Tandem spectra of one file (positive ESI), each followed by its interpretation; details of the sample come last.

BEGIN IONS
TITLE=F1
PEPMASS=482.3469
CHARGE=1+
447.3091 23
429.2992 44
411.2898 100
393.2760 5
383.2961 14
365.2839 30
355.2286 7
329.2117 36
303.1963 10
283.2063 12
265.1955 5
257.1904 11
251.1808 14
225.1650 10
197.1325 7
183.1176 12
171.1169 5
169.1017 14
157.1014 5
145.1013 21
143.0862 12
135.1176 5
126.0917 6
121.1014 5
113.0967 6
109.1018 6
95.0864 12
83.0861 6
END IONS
Ion C27H48NO6+, likely [M+NH4]+ of C27H44O6; structure open. Elutes at 4.2 min.
Peak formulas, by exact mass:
m/z 429.2992 C27H41O4+ (loss of 2 H2O + NH3)
m/z 411.2898 C27H39O3+ (loss of H9NO3)
m/z 383.2961 C26H39O2+ (loss of CH9NO4)
m/z 365.2839 C26H37O+ (loss of CH11NO5)
m/z 265.1955 C20H25+
m/z 257.1904 C18H25O+
m/z 251.1808 C19H23+
m/z 225.1650 C17H21+
m/z 197.1325 C15H17+
m/z 183.1176 C14H15+
m/z 171.1169 C13H15+
m/z 169.1017 C13H13+
m/z 157.1014 C12H13+
m/z 145.1013 C11H13+
m/z 143.0862 C11H11+
m/z 135.1176 C10H15+
m/z 121.1014 C9H13+
m/z 113.0967 C7H13O+
m/z 109.1018 C8H13+
m/z 95.0864 C7H11+
m/z 83.0861 C6H11+
Candidates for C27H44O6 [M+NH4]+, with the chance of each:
0.15 Ecdysone, CC(C(O)CCC(C)(C)O)C1CCC2(O)C3=CC(=O)C4CC(O)C(O)CC4(C)C3CCC12C
0.08 Ponasterone A, CC(C)CCC(O)C(C)(O)C1CCC2(O)C3=CC(=O)C4CC(O)C(O)CC4(C)C3CCC12C
0.03 CC(=CCCC(C)C1CCC2C3C(O)CC4CC(O)CC(O)C4(C)C3CC(O)C12C)C(=O)O
0.74 none of these

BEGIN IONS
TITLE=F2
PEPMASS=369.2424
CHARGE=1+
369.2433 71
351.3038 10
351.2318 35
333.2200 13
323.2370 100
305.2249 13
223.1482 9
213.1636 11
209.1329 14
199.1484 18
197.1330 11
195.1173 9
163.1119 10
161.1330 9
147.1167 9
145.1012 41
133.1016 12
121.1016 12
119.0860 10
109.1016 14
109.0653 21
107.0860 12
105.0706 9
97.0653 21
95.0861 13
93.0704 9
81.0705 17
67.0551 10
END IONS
The ion is C24H33O3+. Elutes at 4.4 min.
Peak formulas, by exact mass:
m/z 369.2433 precursor
m/z 351.2318 C24H31O2+ (loss of H2O)
m/z 323.2370 C23H31O+ (loss of CH2O2)
m/z 223.1482 C17H19+ (loss of C7H14O3)
m/z 213.1636 C16H21+ (loss of C8H12O3)
m/z 209.1329 C16H17+ (loss of C8H16O3)
m/z 199.1484 C15H19+ (loss of C9H14O3)
m/z 197.1330 C15H17+ (loss of C9H16O3)
m/z 195.1173 C15H15+ (loss of C9H18O3)
m/z 163.1119 C11H15O+
m/z 161.1330 C12H17+
m/z 147.1167 C11H15+
m/z 145.1012 C11H13+
m/z 133.1016 C10H13+
m/z 121.1016 C9H13+
m/z 119.0860 C9H11+
m/z 109.1016 C8H13+
m/z 109.0653 C7H9O+
m/z 107.0860 C8H11+
m/z 105.0706 C8H9+
m/z 97.0653 C6H9O+
m/z 95.0861 C7H11+
m/z 93.0704 C7H9+
m/z 81.0705 C6H9+
m/z 67.0551 C5H7+

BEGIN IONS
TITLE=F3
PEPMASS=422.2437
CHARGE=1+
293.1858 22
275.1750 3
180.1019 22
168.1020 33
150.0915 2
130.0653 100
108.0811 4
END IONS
Ion C25H32N3O3+, likely [M+H]+ of C25H31N3O3; structure open. Elutes at 4.2 min.
Peak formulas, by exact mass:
m/z 293.1858 C16H25N2O3+ (loss of C9H7N)
m/z 180.1019 C10H14NO2+
m/z 168.1020 C9H14NO2+
m/z 130.0653 C9H8N+

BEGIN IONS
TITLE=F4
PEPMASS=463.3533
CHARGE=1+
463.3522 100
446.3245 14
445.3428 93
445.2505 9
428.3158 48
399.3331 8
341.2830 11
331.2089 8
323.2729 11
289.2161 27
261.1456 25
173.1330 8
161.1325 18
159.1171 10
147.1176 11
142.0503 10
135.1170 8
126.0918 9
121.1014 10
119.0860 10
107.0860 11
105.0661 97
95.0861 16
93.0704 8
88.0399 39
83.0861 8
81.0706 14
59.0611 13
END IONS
Ion formula probably C27H47N2O4+. Elutes at 4.2 min.
Peak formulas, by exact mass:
m/z 463.3522 precursor
m/z 445.3428 C27H45N2O3+ (loss of H2O)
m/z 428.3158 C27H42NO3+ (loss of H2O + NH3)
m/z 323.2729 C24H35+ (loss of C3H12N2O4)
m/z 289.2161 C19H29O2+ (loss of C8H18N2O2)
m/z 173.1330 C13H17+
m/z 161.1325 C12H17+
m/z 159.1171 C12H15+
m/z 147.1176 C11H15+
m/z 142.0503 C6H8NO3+
m/z 135.1170 C10H15+
m/z 126.0918 C7H12NO+
m/z 121.1014 C9H13+
m/z 119.0860 C9H11+
m/z 107.0860 C8H11+
m/z 105.0661 C3H9N2O2+
m/z 95.0861 C7H11+
m/z 93.0704 C7H9+
m/z 88.0399 C3H6NO2+
m/z 83.0861 C6H11+
m/z 81.0706 C6H9+
m/z 59.0611 C2H7N2+
Candidates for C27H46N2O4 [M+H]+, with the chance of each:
0.14 CC(CCC(=O)NCCC(=O)NO)C1CCC2C3C(O)CC4CCCCC4(C)C3CCC12C
0.04 CC(NC(=O)CCC(C)C1CCC2C3C(O)CC4CCCCC4(C)C3CCC12C)C(=O)NO
0.82 none of these

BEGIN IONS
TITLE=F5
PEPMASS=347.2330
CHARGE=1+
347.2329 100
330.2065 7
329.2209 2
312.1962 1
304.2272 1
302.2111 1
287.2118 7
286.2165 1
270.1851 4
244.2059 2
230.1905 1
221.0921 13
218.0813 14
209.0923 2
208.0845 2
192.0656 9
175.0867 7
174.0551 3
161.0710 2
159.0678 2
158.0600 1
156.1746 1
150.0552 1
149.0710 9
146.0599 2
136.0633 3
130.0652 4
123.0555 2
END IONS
The ion is C20H31N2O3+. Elutes at 4.3 min.
Peak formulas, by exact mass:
m/z 347.2329 precursor
m/z 330.2065 C20H28NO3+ (loss of NH3)
m/z 312.1962 C20H26NO2+ (loss of H2O + NH3)
m/z 304.2272 C19H30NO2+ (loss of HNCO)
m/z 302.2111 C19H28NO2+ (loss of CH3NO)
m/z 287.2118 C18H27N2O+ (loss of C2H4O2)
m/z 286.2165 C19H28NO+ (loss of CH3NO2)
m/z 270.1851 C18H24NO+ (loss of C2H7NO2)
m/z 244.2059 C17H26N+ (loss of C3H5NO3)
m/z 230.1905 C16H24N+ (loss of C4H7NO3)
m/z 221.0921 C11H13N2O3+ (loss of C9H18)
m/z 218.0813 C12H12NO3+ (loss of C8H19N)
m/z 209.0923 C10H13N2O3+ (loss of C10H18)
m/z 208.0845 C10H12N2O3+•
m/z 192.0656 C10H10NO3+ (loss of C10H21N)
m/z 175.0867 C10H11N2O+ (loss of C10H20O2)
m/z 174.0551 C10H8NO2+ (loss of C10H23NO)
m/z 161.0710 C9H9N2O+ (loss of C11H22O2)
m/z 159.0678 C10H9NO+•
m/z 158.0600 C10H8NO+ (loss of C10H23NO2)
m/z 156.1746 C10H22N+ (loss of C10H9NO3)
m/z 150.0552 C8H8NO2+ (loss of C12H23NO)
m/z 149.0710 C8H9N2O+ (loss of C12H22O2)
m/z 146.0599 C9H8NO+
m/z 136.0633 C7H8N2O+•
m/z 130.0652 C9H8N+
m/z 123.0555 C6H7N2O+

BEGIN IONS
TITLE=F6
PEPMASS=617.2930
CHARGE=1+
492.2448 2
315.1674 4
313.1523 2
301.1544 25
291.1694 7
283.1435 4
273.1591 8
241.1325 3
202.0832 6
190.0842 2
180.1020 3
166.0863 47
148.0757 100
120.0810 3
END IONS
No confident match or formula. Elutes at 4.2 min.

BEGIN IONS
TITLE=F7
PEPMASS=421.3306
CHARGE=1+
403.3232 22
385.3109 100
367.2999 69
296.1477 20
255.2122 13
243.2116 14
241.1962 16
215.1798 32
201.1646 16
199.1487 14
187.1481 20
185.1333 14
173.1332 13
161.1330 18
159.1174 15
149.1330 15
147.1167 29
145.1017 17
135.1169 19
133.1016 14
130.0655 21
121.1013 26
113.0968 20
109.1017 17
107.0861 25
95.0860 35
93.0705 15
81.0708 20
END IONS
The ion is C26H45O4+. Elutes at 4.3 min.
Peak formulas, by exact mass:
m/z 403.3232 C26H43O3+ (loss of H2O)
m/z 385.3109 C26H41O2+ (loss of 2 H2O)
m/z 367.2999 C26H39O+ (loss of 3 H2O)
m/z 243.2116 C18H27+ (loss of C8H18O4)
m/z 215.1798 C16H23+
m/z 201.1646 C15H21+
m/z 199.1487 C15H19+
m/z 187.1481 C14H19+
m/z 185.1333 C14H17+
m/z 173.1332 C13H17+
m/z 161.1330 C12H17+
m/z 159.1174 C12H15+
m/z 149.1330 C11H17+
m/z 147.1167 C11H15+
m/z 145.1017 C11H13+
m/z 135.1169 C10H15+
m/z 133.1016 C10H13+
m/z 121.1013 C9H13+
m/z 113.0968 C7H13O+
m/z 109.1017 C8H13+
m/z 107.0861 C8H11+
m/z 95.0860 C7H11+
m/z 93.0705 C7H9+
m/z 81.0708 C6H9+

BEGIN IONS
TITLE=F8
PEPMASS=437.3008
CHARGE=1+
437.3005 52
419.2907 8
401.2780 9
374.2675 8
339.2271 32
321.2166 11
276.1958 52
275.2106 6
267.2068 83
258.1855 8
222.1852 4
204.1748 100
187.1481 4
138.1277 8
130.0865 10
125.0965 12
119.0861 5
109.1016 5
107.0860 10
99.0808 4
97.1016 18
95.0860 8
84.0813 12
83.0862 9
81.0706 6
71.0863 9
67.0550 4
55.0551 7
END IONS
Ion formula probably C24H41N2O5+. Elutes at 4.2 min.
Peak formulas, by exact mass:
m/z 437.3005 precursor
m/z 419.2907 C24H39N2O4+ (loss of H2O)
m/z 339.2271 C18H31N2O4+ (loss of C6H10O)
m/z 321.2166 C18H29N2O3+ (loss of C6H12O2)
m/z 276.1958 C17H26NO2+ (loss of C7H15NO3)
m/z 267.2068 C15H27N2O2+ (loss of C9H14O3)
m/z 258.1855 C17H24NO+ (loss of C7H17NO4)
m/z 204.1748 C14H22N+
m/z 138.1277 C9H16N+
m/z 130.0865 C6H12NO2+
m/z 125.0965 C8H13O+
m/z 119.0861 C9H11+
m/z 109.1016 C8H13+
m/z 107.0860 C8H11+
m/z 99.0808 C6H11O+
m/z 97.1016 C7H13+
m/z 95.0860 C7H11+
m/z 84.0813 C5H10N+
m/z 83.0862 C6H11+
m/z 81.0706 C6H9+
m/z 71.0863 C5H11+
m/z 67.0550 C5H7+
m/z 55.0551 C4H7+

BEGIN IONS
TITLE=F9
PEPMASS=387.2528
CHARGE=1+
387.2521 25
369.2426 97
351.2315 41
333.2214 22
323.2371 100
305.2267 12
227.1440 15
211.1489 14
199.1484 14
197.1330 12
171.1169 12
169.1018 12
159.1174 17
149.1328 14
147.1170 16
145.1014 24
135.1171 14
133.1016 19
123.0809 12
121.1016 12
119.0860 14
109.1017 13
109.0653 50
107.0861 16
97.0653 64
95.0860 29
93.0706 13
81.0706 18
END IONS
Level 3: related to the [M+H-H2O]+ ion of Gitoxigenin, CC12CCC(O)CC1CCC1C2CCC2(C)C(C3=CC(=O)OC3)C(O)CC12O, with +CH2 (+14.0157 Da). That gives C24H35O4+. The scaffold is a hypothesis. Elutes at 4.4 min.
Peak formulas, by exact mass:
m/z 387.2521 precursor
m/z 369.2426 C24H33O3+ (loss of H2O)
m/z 351.2315 C24H31O2+ (loss of 2 H2O)
m/z 333.2214 C24H29O+ (loss of 3 H2O)
m/z 323.2371 C23H31O+ (loss of CH2O2 + H2O)
m/z 305.2267 C23H29+ (loss of CH6O4)
m/z 211.1489 C16H19+ (loss of C8H16O4)
m/z 199.1484 C15H19+ (loss of C9H16O4)
m/z 197.1330 C15H17+ (loss of C9H18O4)
m/z 171.1169 C13H15+
m/z 169.1018 C13H13+
m/z 159.1174 C12H15+
m/z 149.1328 C11H17+
m/z 147.1170 C11H15+
m/z 145.1014 C11H13+
m/z 135.1171 C10H15+
m/z 133.1016 C10H13+
m/z 123.0809 C8H11O+
m/z 121.1016 C9H13+
m/z 119.0860 C9H11+
m/z 109.1017 C8H13+
m/z 107.0861 C8H11+
m/z 95.0860 C7H11+
m/z 93.0706 C7H9+
m/z 81.0706 C6H9+

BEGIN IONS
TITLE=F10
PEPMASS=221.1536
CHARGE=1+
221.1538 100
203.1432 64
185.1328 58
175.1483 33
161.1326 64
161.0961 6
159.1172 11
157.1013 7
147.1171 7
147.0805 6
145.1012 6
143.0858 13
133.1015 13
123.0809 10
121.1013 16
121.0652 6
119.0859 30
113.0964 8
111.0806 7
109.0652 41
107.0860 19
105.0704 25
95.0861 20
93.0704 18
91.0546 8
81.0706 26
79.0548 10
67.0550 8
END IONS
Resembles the [M+H-H2O]+ spectrum of Walleminone (C=C1CC(O)C(O)C(C)C(=O)CC2C1CC2(C)C, m/z 235.1693); the precursor differs by -CH2. Ion formula C14H21O2+. The link is tentative. Elutes at 4.2 min.
Peak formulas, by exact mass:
m/z 221.1538 precursor
m/z 203.1432 C14H19O+ (loss of H2O)
m/z 185.1328 C14H17+ (loss of 2 H2O)
m/z 175.1483 C13H19+ (loss of CH2O2)
m/z 161.1326 C12H17+ (loss of C2H4O2)
m/z 161.0961 C11H13O+ (loss of C3H8O)
m/z 159.1172 C12H15+ (loss of C2H6O2)
m/z 157.1013 C12H13+ (loss of C2H8O2)
m/z 147.1171 C11H15+ (loss of C3H6O2)
m/z 147.0805 C10H11O+ (loss of C4H10O)
m/z 145.1012 C11H13+ (loss of C3H8O2)
m/z 143.0858 C11H11+ (loss of C3H10O2)
m/z 133.1015 C10H13+ (loss of C4H8O2)
m/z 123.0809 C8H11O+ (loss of C6H10O)
m/z 121.1013 C9H13+ (loss of C5H8O2)
m/z 121.0652 C8H9O+ (loss of C6H12O)
m/z 119.0859 C9H11+ (loss of C5H10O2)
m/z 111.0806 C7H11O+ (loss of C7H10O)
m/z 109.0652 C7H9O+ (loss of C7H12O)
m/z 107.0860 C8H11+ (loss of C6H10O2)
m/z 105.0704 C8H9+ (loss of C6H12O2)
m/z 95.0861 C7H11+ (loss of C7H10O2)
m/z 93.0704 C7H9+ (loss of C7H12O2)
m/z 91.0546 C7H7+ (loss of C7H14O2)
m/z 81.0706 C6H9+ (loss of C8H12O2)
m/z 79.0548 C6H7+ (loss of C8H14O2)
m/z 67.0550 C5H7+ (loss of C9H14O2)

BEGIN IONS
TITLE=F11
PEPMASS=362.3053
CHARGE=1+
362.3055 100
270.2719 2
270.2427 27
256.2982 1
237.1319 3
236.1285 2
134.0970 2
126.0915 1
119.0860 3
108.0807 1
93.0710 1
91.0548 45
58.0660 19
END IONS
The ion is C23H40NO2+. Elutes at 4.3 min.
Peak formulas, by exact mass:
m/z 362.3055 precursor
m/z 270.2427 C16H32NO2+ (loss of C7H8)
m/z 134.0970 C9H12N+
m/z 119.0860 C9H11+
m/z 91.0548 C7H7+
m/z 58.0660 C3H8N+

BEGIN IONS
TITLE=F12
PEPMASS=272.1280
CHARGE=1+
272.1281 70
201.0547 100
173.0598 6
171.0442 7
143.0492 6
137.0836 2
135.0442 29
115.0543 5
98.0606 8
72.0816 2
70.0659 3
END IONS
Tentative: Piperyline (C16H17NO3, [M+H]+), O=C(C=CC=Cc1ccc2c(c1)OCO2)N1CCCC1, or a close isomer. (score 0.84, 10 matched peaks). Elutes at 4.2 min.
Peak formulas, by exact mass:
m/z 272.1281 precursor
m/z 201.0547 C12H9O3+ (loss of C4H9N)
m/z 173.0598 C11H9O2+ (loss of C5H9NO)
m/z 171.0442 C11H7O2+ (loss of C5H11NO)
m/z 143.0492 C10H7O+ (loss of C6H11NO2)
m/z 135.0442 C8H7O2+ (loss of C8H11NO)
m/z 115.0543 C9H7+ (loss of C7H11NO3)
m/z 98.0606 C5H8NO+ (loss of C11H10O2)

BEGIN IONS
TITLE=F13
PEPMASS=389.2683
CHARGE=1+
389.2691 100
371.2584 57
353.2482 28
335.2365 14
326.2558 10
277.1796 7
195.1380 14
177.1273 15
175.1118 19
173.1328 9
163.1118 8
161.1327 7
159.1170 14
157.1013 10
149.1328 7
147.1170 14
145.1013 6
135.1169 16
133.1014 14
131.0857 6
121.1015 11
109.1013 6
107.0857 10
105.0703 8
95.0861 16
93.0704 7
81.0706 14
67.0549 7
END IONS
The ion is C24H37O4+. Elutes at 4.2 min.
Peak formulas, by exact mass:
m/z 389.2691 precursor
m/z 371.2584 C24H35O3+ (loss of H2O)
m/z 353.2482 C24H33O2+ (loss of 2 H2O)
m/z 335.2365 C24H31O+ (loss of 3 H2O)
m/z 277.1796 C17H25O3+ (loss of C7H12O)
m/z 195.1380 C12H19O2+ (loss of C12H18O2)
m/z 177.1273 C12H17O+
m/z 175.1118 C12H15O+
m/z 173.1328 C13H17+
m/z 163.1118 C11H15O+
m/z 161.1327 C12H17+
m/z 159.1170 C12H15+
m/z 157.1013 C12H13+
m/z 149.1328 C11H17+
m/z 147.1170 C11H15+
m/z 145.1013 C11H13+
m/z 135.1169 C10H15+
m/z 133.1014 C10H13+
m/z 131.0857 C10H11+
m/z 121.1015 C9H13+
m/z 109.1013 C8H13+
m/z 107.0857 C8H11+
m/z 105.0703 C8H9+
m/z 95.0861 C7H11+
m/z 93.0704 C7H9+
m/z 81.0706 C6H9+
m/z 67.0549 C5H7+
Candidates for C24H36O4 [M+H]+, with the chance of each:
0.08 3,6-Diketocholanic acid, CC(CCC(=O)O)C1CCC2C3CC(=O)C4CC(=O)CCC4(C)C3CCC12C
0.08 3beta-Hydroxy-7-oxochol-5-en-24-oic Acid, CC(CCC(=O)O)C1CCC2C3C(=O)C=C4CC(O)CCC4(C)C3CCC12C
0.07 3beta-Hydroxy-11-oxo-5beta-chol-8-en-24-oic Acid, CC(CCC(=O)O)C1CCC2C3=C(C(=O)CC21C)C1(C)CCC(O)CC1CC3
0.77 none of these

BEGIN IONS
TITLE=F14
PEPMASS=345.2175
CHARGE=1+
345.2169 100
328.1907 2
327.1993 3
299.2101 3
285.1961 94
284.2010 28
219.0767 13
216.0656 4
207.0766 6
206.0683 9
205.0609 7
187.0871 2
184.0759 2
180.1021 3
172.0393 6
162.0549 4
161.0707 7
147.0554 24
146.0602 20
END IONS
Ion C20H29N2O3+, likely [M+H]+ of C20H28N2O3; structure open. Elutes at 4.4 min.
Peak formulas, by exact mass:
m/z 345.2169 precursor
m/z 285.1961 C18H25N2O+ (loss of C2H4O2)
m/z 284.2010 C19H26NO+ (loss of CH3NO2)
m/z 219.0767 C11H11N2O3+ (loss of C9H18)
m/z 207.0766 C10H11N2O3+ (loss of C10H18)
m/z 205.0609 C10H9N2O3+ (loss of C10H20)
m/z 172.0393 C10H6NO2+ (loss of C10H23NO)
m/z 161.0707 C9H9N2O+ (loss of C11H20O2)
m/z 147.0554 C8H7N2O+ (loss of C12H22O2)
m/z 146.0602 C9H8NO+ (loss of C11H21NO2)

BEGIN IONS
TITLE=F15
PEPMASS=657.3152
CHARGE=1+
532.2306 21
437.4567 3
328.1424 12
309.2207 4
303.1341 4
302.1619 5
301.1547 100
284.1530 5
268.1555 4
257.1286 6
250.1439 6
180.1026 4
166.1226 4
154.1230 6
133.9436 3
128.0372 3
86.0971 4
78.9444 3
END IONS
Unassigned. Elutes at 4.3 min.

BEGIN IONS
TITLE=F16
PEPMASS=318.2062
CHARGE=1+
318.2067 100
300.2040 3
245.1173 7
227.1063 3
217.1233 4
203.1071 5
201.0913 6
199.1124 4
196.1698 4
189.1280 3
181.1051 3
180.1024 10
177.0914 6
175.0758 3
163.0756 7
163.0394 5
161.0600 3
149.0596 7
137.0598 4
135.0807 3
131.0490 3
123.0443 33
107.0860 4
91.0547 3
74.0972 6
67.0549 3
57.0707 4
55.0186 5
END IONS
The ion is C19H28NO3+. Elutes at 4.3 min.
Peak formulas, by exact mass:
m/z 318.2067 precursor
m/z 245.1173 C15H17O3+ (loss of C4H11N)
m/z 217.1233 C14H17O2+ (loss of C5H11NO)
m/z 203.1071 C13H15O2+ (loss of C6H13NO)
m/z 201.0913 C13H13O2+ (loss of C6H15NO)
m/z 199.1124 C14H15O+ (loss of C5H13NO2)
m/z 196.1698 C12H22NO+ (loss of C7H6O2)
m/z 189.1280 C13H17O+ (loss of C6H11NO2)
m/z 180.1024 C10H14NO2+ (loss of C9H14O)
m/z 177.0914 C11H13O2+ (loss of C8H15NO)
m/z 175.0758 C11H11O2+ (loss of C8H17NO)
m/z 163.0756 C10H11O2+ (loss of C9H17NO)
m/z 163.0394 C9H7O3+ (loss of C10H21N)
m/z 161.0600 C10H9O2+ (loss of C9H19NO)
m/z 149.0596 C9H9O2+ (loss of C10H19NO)
m/z 137.0598 C8H9O2+ (loss of C11H19NO)
m/z 135.0807 C9H11O+ (loss of C10H17NO2)
m/z 131.0490 C9H7O+ (loss of C10H21NO2)
m/z 123.0443 C7H7O2+ (loss of C12H21NO)
m/z 107.0860 C8H11+
m/z 91.0547 C7H7+
m/z 74.0972 C4H12N+
m/z 67.0549 C5H7+
m/z 57.0707 C4H9+
m/z 55.0186 C3H3O+

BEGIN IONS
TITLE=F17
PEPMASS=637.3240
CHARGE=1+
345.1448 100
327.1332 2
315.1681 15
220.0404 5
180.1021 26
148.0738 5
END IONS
Unassigned. Elutes at 4.3 min.

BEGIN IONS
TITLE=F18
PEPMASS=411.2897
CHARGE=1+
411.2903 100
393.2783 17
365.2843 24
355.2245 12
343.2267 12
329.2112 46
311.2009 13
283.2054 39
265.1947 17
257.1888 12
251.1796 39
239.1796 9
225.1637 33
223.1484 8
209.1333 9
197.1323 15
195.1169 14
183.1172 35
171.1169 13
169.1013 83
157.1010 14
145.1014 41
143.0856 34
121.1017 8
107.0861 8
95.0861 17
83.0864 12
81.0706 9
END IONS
The ion is C27H39O3+. Elutes at 4.2 min.
Peak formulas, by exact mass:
m/z 411.2903 precursor
m/z 393.2783 C27H37O2+ (loss of H2O)
m/z 365.2843 C26H37O+ (loss of CH2O2)
m/z 343.2267 C22H31O3+ (loss of C5H8)
m/z 329.2112 C21H29O3+ (loss of C6H10)
m/z 311.2009 C21H27O2+ (loss of C6H12O)
m/z 283.2054 C20H27O+ (loss of C7H12O2)
m/z 265.1947 C20H25+ (loss of C7H14O3)
m/z 251.1796 C19H23+ (loss of C8H16O3)
m/z 239.1796 C18H23+ (loss of C9H16O3)
m/z 225.1637 C17H21+ (loss of C10H18O3)
m/z 223.1484 C17H19+ (loss of C10H20O3)
m/z 209.1333 C16H17+
m/z 197.1323 C15H17+
m/z 195.1169 C15H15+
m/z 183.1172 C14H15+
m/z 171.1169 C13H15+
m/z 169.1013 C13H13+
m/z 157.1010 C12H13+
m/z 145.1014 C11H13+
m/z 143.0856 C11H11+
m/z 121.1017 C9H13+
m/z 107.0861 C8H11+
m/z 95.0861 C7H11+
m/z 83.0864 C6H11+
m/z 81.0706 C6H9+

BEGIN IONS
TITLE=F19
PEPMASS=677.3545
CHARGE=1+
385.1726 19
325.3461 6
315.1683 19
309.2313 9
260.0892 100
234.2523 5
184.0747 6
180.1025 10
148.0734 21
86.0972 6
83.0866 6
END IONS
No annotation. Elutes at 4.3 min.

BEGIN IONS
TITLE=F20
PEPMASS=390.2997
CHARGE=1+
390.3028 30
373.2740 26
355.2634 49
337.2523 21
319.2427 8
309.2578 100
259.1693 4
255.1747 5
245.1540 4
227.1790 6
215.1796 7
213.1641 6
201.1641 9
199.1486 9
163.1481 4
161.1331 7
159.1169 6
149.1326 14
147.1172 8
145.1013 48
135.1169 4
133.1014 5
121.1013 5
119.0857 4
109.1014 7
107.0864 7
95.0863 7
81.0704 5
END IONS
The ion is C24H40NO3+. Elutes at 4.2 min.
Peak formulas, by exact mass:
m/z 390.3028 precursor
m/z 373.2740 C24H37O3+ (loss of NH3)
m/z 355.2634 C24H35O2+ (loss of H2O + NH3)
m/z 337.2523 C24H33O+ (loss of 2 H2O + NH3)
m/z 319.2427 C24H31+ (loss of H9NO3)
m/z 309.2578 C23H33+ (loss of CH7NO3)
m/z 245.1540 C16H21O2+ (loss of C8H19NO)
m/z 227.1790 C17H23+ (loss of C7H17NO3)
m/z 215.1796 C16H23+ (loss of C8H17NO3)
m/z 213.1641 C16H21+ (loss of C8H19NO3)
m/z 201.1641 C15H21+ (loss of C9H19NO3)
m/z 199.1486 C15H19+ (loss of C9H21NO3)
m/z 163.1481 C12H19+
m/z 161.1331 C12H17+
m/z 159.1169 C12H15+
m/z 149.1326 C11H17+
m/z 147.1172 C11H15+
m/z 145.1013 C11H13+
m/z 135.1169 C10H15+
m/z 133.1014 C10H13+
m/z 121.1013 C9H13+
m/z 119.0857 C9H11+
m/z 109.1014 C8H13+
m/z 107.0864 C8H11+
m/z 95.0863 C7H11+
m/z 81.0704 C6H9+

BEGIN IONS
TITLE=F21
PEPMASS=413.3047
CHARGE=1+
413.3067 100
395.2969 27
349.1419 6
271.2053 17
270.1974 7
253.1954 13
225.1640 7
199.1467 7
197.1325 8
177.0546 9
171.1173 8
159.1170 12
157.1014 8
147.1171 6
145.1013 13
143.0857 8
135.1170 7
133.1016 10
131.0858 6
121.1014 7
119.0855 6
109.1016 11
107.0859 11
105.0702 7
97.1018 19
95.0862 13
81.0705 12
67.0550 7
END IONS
Ion C27H41O3+, likely [M+H-2H2O]+ of C27H44O5; structure open. Elutes at 4.2 min.
Peak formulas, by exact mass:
m/z 413.3067 precursor
m/z 395.2969 C27H39O2+ (loss of H2O)
m/z 271.2053 C19H27O+ (loss of C8H14O2)
m/z 270.1974 C19H26O+•
m/z 253.1954 C19H25+ (loss of C8H16O3)
m/z 225.1640 C17H21+ (loss of C10H20O3)
m/z 197.1325 C15H17+
m/z 177.0546 C10H9O3+
m/z 171.1173 C13H15+
m/z 159.1170 C12H15+
m/z 157.1014 C12H13+
m/z 147.1171 C11H15+
m/z 145.1013 C11H13+
m/z 143.0857 C11H11+
m/z 135.1170 C10H15+
m/z 133.1016 C10H13+
m/z 131.0858 C10H11+
m/z 121.1014 C9H13+
m/z 119.0855 C9H11+
m/z 109.1016 C8H13+
m/z 107.0859 C8H11+
m/z 105.0702 C8H9+
m/z 97.1018 C7H13+
m/z 95.0862 C7H11+
m/z 81.0705 C6H9+
m/z 67.0550 C5H7+

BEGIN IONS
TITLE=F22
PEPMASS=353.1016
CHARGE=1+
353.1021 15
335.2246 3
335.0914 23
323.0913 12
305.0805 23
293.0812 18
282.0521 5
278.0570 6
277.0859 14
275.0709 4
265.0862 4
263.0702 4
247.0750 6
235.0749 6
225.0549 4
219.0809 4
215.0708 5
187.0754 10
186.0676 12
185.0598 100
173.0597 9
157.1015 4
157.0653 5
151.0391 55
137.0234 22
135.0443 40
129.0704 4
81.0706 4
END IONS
The ion is C20H17O6+. Elutes at 4.4 min.
Peak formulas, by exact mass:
m/z 353.1021 precursor
m/z 335.0914 C20H15O5+ (loss of H2O)
m/z 323.0913 C19H15O5+ (loss of CH2O)
m/z 305.0805 C19H13O4+ (loss of CH4O2)
m/z 293.0812 C18H13O4+ (loss of C2H4O2)
m/z 277.0859 C18H13O3+ (loss of C2H4O3)
m/z 247.0750 C17H11O2+ (loss of C3H6O4)
m/z 235.0749 C16H11O2+ (loss of C4H6O4)
m/z 215.0708 C13H11O3+ (loss of C7H6O3)
m/z 187.0754 C12H11O2+ (loss of C8H6O4)
m/z 186.0676 C12H10O2+•
m/z 185.0598 C12H9O2+ (loss of C8H8O4)
m/z 173.0597 C11H9O2+ (loss of C9H8O4)
m/z 157.1015 C12H13+ (loss of C8H4O6)
m/z 157.0653 C11H9O+ (loss of C9H8O5)
m/z 151.0391 C8H7O3+
m/z 137.0234 C7H5O3+
m/z 135.0443 C8H7O2+

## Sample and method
Organism or sample type: Homo sapiens
MS platform: Q Exactive
Material: feces
Treatment: anti-inflammatory diet
Method: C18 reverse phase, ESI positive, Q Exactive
Extract: methanol-water (1:1)
Clinical group: rheumatoid arthritis
Time: visit T1
Title: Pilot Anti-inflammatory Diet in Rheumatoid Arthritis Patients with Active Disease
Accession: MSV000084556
